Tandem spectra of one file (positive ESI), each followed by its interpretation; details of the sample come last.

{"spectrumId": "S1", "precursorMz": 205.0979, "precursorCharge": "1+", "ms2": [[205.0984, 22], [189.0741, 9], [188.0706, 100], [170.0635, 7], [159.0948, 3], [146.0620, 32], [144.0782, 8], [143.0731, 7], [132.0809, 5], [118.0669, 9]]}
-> Tryptophan, C11H12N2O2, [M+H]+, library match (level 2). SMILES NC(Cc1c[nH]c2ccccc12)C(=O)O Ambiguous: O=C(O)CNCc1c[nH]c2ccccc12 fits too. Class: Indoles and derivatives. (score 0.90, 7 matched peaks). It comes off at 132 s.
Annotated peaks: 132.0809 C9H10N+ loss of C2H3NO2; 188.0706 C11H10NO2+ loss of NH3; 205.0984 C11H13N2O2+ (precursor)

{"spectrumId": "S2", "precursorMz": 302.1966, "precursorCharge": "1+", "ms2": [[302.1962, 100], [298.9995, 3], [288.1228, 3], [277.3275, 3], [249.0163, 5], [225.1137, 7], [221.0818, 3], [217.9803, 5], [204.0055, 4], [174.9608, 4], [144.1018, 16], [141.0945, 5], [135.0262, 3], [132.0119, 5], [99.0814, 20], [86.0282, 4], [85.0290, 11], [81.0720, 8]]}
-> CAR 8:1;O, C15H27NO5, [M+H]+; acylcarnitine by its class-specific fragments. It comes off at 212 s.
Annotated peaks: 85.0290 C4H5O2+; 99.0814 C6H11O+; 144.1018 C7H14NO2+; 225.1137 C12H17O4+ loss of C3H11NO; 302.1962 C15H28NO5+ (precursor)

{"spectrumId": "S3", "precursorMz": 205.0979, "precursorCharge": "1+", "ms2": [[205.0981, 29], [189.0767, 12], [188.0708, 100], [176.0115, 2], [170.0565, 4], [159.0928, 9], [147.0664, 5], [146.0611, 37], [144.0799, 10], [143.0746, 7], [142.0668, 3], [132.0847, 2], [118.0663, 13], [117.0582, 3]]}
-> Tryptophan, C11H12N2O2, [M+H]+, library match (level 2). SMILES C(=O)(O)C(N)Cc1c[nH]c2ccccc12 The isomer O=C(O)CNCc1c[nH]c2ccccc12 fits about as well. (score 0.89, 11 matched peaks). It comes off at 131 s.
Annotated peaks: 118.0663 C8H8N+ loss of C3H5NO2; 146.0611 C9H8NO+ loss of C2H5NO; 159.0928 C10H11N2+ loss of CH2O2; 188.0708 C11H10NO2+ loss of NH3; 205.0981 C11H13N2O2+ (precursor)

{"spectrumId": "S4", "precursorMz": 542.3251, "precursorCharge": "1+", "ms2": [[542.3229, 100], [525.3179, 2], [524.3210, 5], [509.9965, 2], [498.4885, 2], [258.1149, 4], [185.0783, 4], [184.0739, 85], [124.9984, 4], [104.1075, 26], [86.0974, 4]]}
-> Fragments are those of a lysophosphatidylcholine. Mass fits LPC 20:5, C28H48NO7P, as [M+H]+. It comes off at 457 s.
Annotated peaks: 86.0974 C5H12N+; 104.1075 C5H14NO+; 184.0739 C5H15NO4P+; 258.1149 C15H16NO3+; 542.3229 C28H49NO7P+ (precursor)

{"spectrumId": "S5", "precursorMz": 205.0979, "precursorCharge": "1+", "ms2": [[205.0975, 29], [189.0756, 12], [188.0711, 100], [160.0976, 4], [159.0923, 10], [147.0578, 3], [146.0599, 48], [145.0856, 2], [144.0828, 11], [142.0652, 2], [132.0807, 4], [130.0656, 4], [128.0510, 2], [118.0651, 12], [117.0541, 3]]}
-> [M+H]+ of Tryptophan (C11H12N2O2); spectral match. NC(Cc1c[nH]c2ccccc12)C(=O)O The spectrum does not separate it from O=C(O)CNCc1c[nH]c2ccccc12. Class: Organoheterocyclic compounds > Indoles and derivatives. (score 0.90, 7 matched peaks). It comes off at 135 s.
Annotated peaks: 118.0651 C8H8N+ loss of C3H5NO2; 130.0656 C9H8N+ loss of C2H5NO2; 132.0807 C9H10N+ loss of C2H3NO2; 142.0652 C10H8N+ loss of CH5NO2; 146.0599 C9H8NO+ loss of C2H5NO; 159.0923 C10H11N2+ loss of CH2O2; 188.0711 C11H10NO2+ loss of NH3; 205.0975 C11H13N2O2+ (precursor)

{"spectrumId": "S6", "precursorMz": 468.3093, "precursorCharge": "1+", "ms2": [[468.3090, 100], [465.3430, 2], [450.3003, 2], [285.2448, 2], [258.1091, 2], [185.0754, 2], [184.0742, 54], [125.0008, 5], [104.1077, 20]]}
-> lysophosphatidylcholine; LPC 14:0; C22H46NO7P; [M+H]+. It comes off at 448 s.
Annotated peaks: 104.1077 C5H14NO+; 125.0008 C2H6O4P+; 184.0742 C5H15NO4P+; 468.3090 C22H47NO7P+ (precursor)

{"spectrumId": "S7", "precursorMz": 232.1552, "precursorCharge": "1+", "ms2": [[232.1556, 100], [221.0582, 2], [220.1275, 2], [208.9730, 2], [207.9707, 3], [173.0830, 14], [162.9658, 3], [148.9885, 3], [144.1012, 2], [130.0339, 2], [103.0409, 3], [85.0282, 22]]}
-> Lipid: CAR 4:0 (C11H21NO4, [M+H]+). It comes off at 115 s.
Annotated peaks: 85.0282 C4H5O2+; 232.1556 C11H22NO4+ (precursor)

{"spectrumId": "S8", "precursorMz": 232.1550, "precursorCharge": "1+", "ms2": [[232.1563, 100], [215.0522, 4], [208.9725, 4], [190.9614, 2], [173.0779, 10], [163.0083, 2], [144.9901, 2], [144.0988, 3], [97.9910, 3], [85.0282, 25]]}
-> Ion formula C11H22NO4+; adduct and structure open. Likely class: Fatty Acyls. Estimated probability 1.00. It comes off at 116 s.
Annotated peaks: 85.0282 C4H5O2+; 232.1563 C11H22NO4+ (precursor)

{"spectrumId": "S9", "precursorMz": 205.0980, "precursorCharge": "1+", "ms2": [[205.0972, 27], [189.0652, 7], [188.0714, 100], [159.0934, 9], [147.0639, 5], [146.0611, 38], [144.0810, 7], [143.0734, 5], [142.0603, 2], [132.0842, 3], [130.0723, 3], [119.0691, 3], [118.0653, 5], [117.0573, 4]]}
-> Neutral formula C11H12N2O2 ([M+H]+); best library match Tryptophan, SMILES NC(Cc1c[nH]c2ccccc12)C(=O)O. The isomer O=C(O)CNCc1c[nH]c2ccccc12 fits about as well. Class: Indoles and derivatives. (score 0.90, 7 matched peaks). It comes off at 129 s.
Annotated peaks: 118.0653 C8H8N+ loss of C3H5NO2; 144.0810 C10H10N+ loss of CH3NO2; 146.0611 C9H8NO+ loss of C2H5NO; 188.0714 C11H10NO2+ loss of NH3; 205.0972 C11H13N2O2+ (precursor)

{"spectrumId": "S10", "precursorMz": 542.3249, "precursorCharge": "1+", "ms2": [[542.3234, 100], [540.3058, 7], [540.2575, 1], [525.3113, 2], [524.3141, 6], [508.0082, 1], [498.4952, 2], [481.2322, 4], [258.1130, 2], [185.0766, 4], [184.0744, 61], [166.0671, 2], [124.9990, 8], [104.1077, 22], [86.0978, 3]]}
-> lysophosphatidylcholine; LPC 20:5; C28H48NO7P; [M+H]+. It comes off at 458 s.
Annotated peaks: 86.0978 C5H12N+; 104.1077 C5H14NO+; 184.0744 C5H15NO4P+; 524.3141 C28H47NO6P+ loss of H2O; 542.3234 C28H49NO7P+ (precursor)

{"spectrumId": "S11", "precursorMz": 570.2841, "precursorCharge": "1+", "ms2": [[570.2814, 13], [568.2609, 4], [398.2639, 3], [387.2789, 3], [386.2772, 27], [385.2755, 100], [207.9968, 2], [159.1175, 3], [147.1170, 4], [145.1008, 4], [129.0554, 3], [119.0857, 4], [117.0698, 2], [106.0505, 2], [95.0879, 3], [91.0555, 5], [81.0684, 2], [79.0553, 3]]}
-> Tentative: LPS 22:6 (C28H44NO9P, [M+H]+). The chain is known only by its carbons and double bonds. (lysophosphatidylserine). It comes off at 466 s.
Annotated peaks: 91.0555 C7H7+; 106.0505 C3H8NO3+; 117.0698 C9H9+; 119.0857 C9H11+; 129.0554 C6H9O3+; 145.1008 C11H13+; 147.1170 C11H15+; 159.1175 C12H15+; 570.2814 C28H45NO9P+ (precursor)

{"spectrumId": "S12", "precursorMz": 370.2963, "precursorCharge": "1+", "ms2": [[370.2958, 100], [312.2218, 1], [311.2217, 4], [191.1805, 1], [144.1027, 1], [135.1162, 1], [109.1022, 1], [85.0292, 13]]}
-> Level 3: CAR 14:1 | C21H39NO4 | [M+H]+. It comes off at 441 s.
Annotated peaks: 85.0292 C4H5O2+; 109.1022 C8H13+; 144.1027 C7H14NO2+; 191.1805 C14H23+; 311.2217 C18H31O4+ loss of C3H9N; 370.2958 C21H40NO4+ (precursor)

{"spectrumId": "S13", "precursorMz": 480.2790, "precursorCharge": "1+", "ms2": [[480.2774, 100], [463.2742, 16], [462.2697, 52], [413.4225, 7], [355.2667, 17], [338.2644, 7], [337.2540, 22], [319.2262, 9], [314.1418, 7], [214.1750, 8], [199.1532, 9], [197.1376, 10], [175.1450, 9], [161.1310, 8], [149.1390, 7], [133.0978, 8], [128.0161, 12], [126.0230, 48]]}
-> Ion formula C26H42NO5S+; adduct and structure open. Likely class: Steroids and steroid derivatives. May be an in-source fragment. Estimated probability 0.99. It comes off at 308 s.
Annotated peaks: 126.0230 C2H8NO3S+; 128.0161 C5H6NOS+; 197.1376 C12H21S+; 199.1532 C12H23S+; 314.1418 C15H24NO4S+; 319.2262 C20H31O3+; 337.2540 C24H33O+; 462.2697 C26H40NO4S+ loss of H2O; 480.2774 C26H42NO5S+ (precursor)

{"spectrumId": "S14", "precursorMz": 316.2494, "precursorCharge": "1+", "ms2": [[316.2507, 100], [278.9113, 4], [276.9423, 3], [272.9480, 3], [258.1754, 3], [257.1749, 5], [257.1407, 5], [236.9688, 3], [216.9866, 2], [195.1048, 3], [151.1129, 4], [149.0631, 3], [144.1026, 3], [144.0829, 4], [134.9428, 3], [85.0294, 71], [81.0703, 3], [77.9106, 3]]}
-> Level 3: CAR 10:0 | C17H33NO4 | [M+H]+. It comes off at 366 s.
Annotated peaks: 81.0703 C6H9+; 85.0294 C4H5O2+; 151.1129 C10H15O+; 257.1749 C14H25O4+ loss of C3H9N; 316.2507 C17H34NO4+ (precursor)

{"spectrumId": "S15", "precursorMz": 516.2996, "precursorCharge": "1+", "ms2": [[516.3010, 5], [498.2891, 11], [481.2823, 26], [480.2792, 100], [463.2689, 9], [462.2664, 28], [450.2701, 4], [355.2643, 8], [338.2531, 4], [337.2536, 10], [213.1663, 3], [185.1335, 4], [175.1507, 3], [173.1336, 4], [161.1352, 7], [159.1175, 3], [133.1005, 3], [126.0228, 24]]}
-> C26H45NO7S, [M+H]+: taurohyocholic acid or an isomer (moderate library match). C1(C(C)CCC(=O)NCCS(=O)(=O)O)CCC2C3C(O)C(O)C4CC(O)CCC4(C)C3CCC12C. Belongs to Lipids and lipid-like molecules / Steroids and steroid derivatives. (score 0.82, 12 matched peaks). It comes off at 303 s.
Annotated peaks: 126.0228 C2H8NO3S+; 337.2536 C24H33O+; 355.2643 C24H35O2+; 450.2701 C25H40NO4S+ loss of CH6O3; 480.2792 C26H42NO5S+ loss of 2 H2O; 498.2891 C26H44NO6S+ loss of H2O; 516.3010 C26H46NO7S+ (precursor)

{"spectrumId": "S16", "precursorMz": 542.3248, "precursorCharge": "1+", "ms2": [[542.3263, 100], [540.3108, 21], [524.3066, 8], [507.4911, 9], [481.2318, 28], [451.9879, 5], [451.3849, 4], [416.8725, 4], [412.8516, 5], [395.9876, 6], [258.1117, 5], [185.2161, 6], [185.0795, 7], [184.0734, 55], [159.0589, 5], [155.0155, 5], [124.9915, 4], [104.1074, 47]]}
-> lysophosphatidylcholine; LPC 20:5; C28H48NO7P; [M+H]+. It comes off at 459 s.
Annotated peaks: 104.1074 C5H14NO+; 184.0734 C5H15NO4P+; 258.1117 C8H21NO6P+; 542.3263 C28H49NO7P+ (precursor)

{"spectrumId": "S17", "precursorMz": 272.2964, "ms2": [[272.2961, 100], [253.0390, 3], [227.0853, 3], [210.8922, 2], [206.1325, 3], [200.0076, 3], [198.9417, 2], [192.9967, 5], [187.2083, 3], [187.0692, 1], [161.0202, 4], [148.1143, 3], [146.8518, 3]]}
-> Unassigned. It comes off at 459 s.

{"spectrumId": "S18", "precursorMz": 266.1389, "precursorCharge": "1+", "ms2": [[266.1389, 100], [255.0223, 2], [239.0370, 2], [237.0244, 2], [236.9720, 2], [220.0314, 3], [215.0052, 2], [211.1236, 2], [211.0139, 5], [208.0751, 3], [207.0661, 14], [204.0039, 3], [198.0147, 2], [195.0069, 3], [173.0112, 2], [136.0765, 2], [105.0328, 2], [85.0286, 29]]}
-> Ion formula C14H20NO4+; adduct and structure open. Likely class: Benzene and substituted derivatives. Estimated probability 0.98. It comes off at 187 s.
Annotated peaks: 85.0286 C4H5O2+; 136.0765 C8H10NO+; 207.0661 C11H11O4+ loss of C3H9N; 266.1389 C14H20NO4+ (precursor)

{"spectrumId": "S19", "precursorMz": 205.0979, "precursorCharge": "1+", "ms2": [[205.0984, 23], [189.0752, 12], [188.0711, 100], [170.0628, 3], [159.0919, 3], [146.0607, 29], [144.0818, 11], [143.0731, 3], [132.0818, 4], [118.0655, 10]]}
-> Neutral formula C11H12N2O2 ([M+H]+); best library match Tryptophan, SMILES NC(Cc1c[nH]c2ccccc12)C(=O)O. Ambiguous: O=C(O)CNCc1c[nH]c2ccccc12 fits too. Compound class: Organoheterocyclic compounds / Indoles and derivatives. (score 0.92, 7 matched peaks). It comes off at 141 s.
Annotated peaks: 118.0655 C8H8N+ loss of C3H5NO2; 132.0818 C9H10N+ loss of C2H3NO2; 144.0818 C10H10N+ loss of CH3NO2; 146.0607 C9H8NO+ loss of C2H5NO; 159.0919 C10H11N2+ loss of CH2O2; 188.0711 C11H10NO2+ loss of NH3; 205.0984 C11H13N2O2+ (precursor)

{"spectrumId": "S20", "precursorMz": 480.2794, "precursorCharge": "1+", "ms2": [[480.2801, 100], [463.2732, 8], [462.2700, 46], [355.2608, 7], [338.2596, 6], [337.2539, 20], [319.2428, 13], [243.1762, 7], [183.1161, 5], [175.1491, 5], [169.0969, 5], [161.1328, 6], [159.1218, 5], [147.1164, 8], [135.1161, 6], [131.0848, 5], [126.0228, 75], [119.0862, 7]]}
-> Ion formula C26H42NO5S+; adduct and structure open. May be an in-source fragment. Estimated probability 0.99. It comes off at 306 s.
Annotated peaks: 119.0862 C9H11+; 126.0228 C2H8NO3S+; 147.1164 C11H15+; 159.1218 C9H19S+; 161.1328 C12H17+; 175.1491 C13H19+; 243.1762 C17H23O+; 319.2428 C24H31+; 337.2539 C24H33O+; 462.2700 C26H40NO4S+ loss of H2O; 480.2801 C26H42NO5S+ (precursor)

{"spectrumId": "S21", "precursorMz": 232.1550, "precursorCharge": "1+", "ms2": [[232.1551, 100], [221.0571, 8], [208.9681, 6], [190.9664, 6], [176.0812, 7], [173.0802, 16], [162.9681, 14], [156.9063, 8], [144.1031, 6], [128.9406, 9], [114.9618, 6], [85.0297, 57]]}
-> acylcarnitine; CAR 4:0; C11H21NO4; [M+H]+. It comes off at 107 s.
Annotated peaks: 85.0297 C4H5O2+; 144.1031 C7H14NO2+ loss of C4H8O2; 232.1551 C11H22NO4+ (precursor)

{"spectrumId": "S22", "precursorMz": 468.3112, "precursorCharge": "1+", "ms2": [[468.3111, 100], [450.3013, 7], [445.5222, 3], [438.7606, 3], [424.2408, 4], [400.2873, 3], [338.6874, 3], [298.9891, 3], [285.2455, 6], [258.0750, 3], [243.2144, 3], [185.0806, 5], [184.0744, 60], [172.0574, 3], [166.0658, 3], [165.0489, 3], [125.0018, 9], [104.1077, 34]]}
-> Fragments are those of a lysophosphatidylcholine. Mass fits LPC 14:0, C22H46NO7P, as [M+H]+. It comes off at 446 s.
Annotated peaks: 104.1077 C5H14NO+; 166.0658 C12H8N+; 184.0744 C5H15NO4P+; 258.0750 C7H17NO7P+; 450.3013 C22H45NO6P+ loss of H2O; 468.3111 C22H47NO7P+ (precursor)

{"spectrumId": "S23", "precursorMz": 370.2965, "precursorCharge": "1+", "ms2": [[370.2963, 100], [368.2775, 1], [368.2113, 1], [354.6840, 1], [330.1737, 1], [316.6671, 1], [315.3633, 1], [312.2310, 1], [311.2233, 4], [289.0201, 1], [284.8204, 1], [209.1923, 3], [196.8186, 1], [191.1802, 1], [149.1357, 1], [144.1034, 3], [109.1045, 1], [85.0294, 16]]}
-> acylcarnitine; CAR 14:1; C21H39NO4; [M+H]+. It comes off at 437 s.
Annotated peaks: 85.0294 C4H5O2+; 144.1034 C7H14NO2+; 191.1802 C14H23+; 311.2233 C18H31O4+ loss of C3H9N; 370.2963 C21H40NO4+ (precursor)

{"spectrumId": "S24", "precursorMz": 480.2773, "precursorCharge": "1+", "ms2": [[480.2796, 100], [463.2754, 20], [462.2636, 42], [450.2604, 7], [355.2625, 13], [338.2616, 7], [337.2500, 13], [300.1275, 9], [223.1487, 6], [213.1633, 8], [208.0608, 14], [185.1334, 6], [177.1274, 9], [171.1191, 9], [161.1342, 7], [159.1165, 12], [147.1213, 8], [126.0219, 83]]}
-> Ion formula C26H42NO5S+; adduct and structure open. Likely class: Steroids and steroid derivatives. May be an in-source fragment. Estimated probability 0.92. It comes off at 305 s.
Annotated peaks: 126.0219 C2H8NO3S+; 147.1213 C8H19S+; 159.1165 C12H15+; 177.1274 C12H17O+; 185.1334 C14H17+; 208.0608 C10H10NO4+; 213.1633 C16H21+; 223.1487 C17H19+; 300.1275 C14H22NO4S+; 355.2625 C24H35O2+; 463.2754 C26H41NO4S+•; 480.2796 C26H42NO5S+ (precursor)

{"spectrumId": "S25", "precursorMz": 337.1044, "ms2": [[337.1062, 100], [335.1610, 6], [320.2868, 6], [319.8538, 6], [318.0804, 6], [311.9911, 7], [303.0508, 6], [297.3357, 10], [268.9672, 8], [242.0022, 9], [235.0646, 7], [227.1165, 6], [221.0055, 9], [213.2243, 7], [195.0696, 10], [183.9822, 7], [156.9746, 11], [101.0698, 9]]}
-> Unknown. It comes off at 280 s.

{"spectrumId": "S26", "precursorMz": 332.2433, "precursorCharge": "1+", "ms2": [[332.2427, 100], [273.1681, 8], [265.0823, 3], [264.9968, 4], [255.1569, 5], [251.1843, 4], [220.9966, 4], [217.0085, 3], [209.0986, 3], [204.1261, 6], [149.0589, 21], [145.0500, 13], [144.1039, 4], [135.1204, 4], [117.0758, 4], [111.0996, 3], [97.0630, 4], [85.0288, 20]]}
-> Level 3: CAR 10:0;O | C17H33NO5 | [M+H]+. It comes off at 309 s.
Annotated peaks: 85.0288 C4H5O2+; 145.0500 C6H9O4+; 332.2427 C17H34NO5+ (precursor)

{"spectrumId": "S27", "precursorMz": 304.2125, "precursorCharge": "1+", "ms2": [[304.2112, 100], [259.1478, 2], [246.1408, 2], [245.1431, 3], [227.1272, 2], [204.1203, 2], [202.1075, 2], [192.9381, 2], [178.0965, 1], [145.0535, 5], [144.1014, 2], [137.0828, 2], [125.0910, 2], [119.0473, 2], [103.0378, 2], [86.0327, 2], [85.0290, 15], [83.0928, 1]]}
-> acylcarnitine; CAR 8:0;O; C15H29NO5; [M+H]+. It comes off at 238 s.
Annotated peaks: 85.0290 C4H5O2+; 202.1075 C9H16NO4+; 304.2112 C15H30NO5+ (precursor)

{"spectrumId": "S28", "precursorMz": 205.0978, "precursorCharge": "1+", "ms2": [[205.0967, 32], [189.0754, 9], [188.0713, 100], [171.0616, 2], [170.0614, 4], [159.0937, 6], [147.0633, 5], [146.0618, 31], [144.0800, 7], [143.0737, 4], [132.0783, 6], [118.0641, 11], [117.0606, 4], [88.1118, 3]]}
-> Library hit: Tryptophan; C11H12N2O2; [M+H]+; NC(Cc1c[nH]c2ccccc12)C(=O)O. Ambiguous: O=C(O)CNCc1c[nH]c2ccccc12 fits too. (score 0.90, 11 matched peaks). It comes off at 133 s.
Annotated peaks: 170.0614 C11H8NO+ loss of H2O + NH3; 188.0713 C11H10NO2+ loss of NH3; 205.0967 C11H13N2O2+ (precursor)

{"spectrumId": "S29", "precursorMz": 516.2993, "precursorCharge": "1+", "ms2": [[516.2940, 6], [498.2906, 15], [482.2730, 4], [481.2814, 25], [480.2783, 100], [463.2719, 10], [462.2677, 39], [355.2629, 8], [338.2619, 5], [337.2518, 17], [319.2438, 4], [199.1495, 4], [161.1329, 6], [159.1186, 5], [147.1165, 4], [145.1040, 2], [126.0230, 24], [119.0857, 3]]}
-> [M+H]+ of C26H45NO7S. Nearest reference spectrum taurohyocholic acid, CC(CCC(=O)NCCS(=O)(=O)O)C1CCC2C3C(O)C(O)C4CC(O)CCC4(C)C3CCC12C; the fit is partial, so an isomer is as likely. Compound class: Lipids and lipid-like molecules > Steroids and steroid derivatives. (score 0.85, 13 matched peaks). It comes off at 302 s.
Annotated peaks: 126.0230 C2H8NO3S+; 319.2438 C24H31+; 355.2629 C24H35O2+; 462.2677 C26H40NO4S+ loss of 3 H2O; 480.2783 C26H42NO5S+ loss of 2 H2O; 498.2906 C26H44NO6S+ loss of H2O

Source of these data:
Organism or sample type: Mus musculus
Mass spectrometer: maXis
Material: placenta
Treatment: control with PIC
Title: CalTech murine model autism study
MassIVE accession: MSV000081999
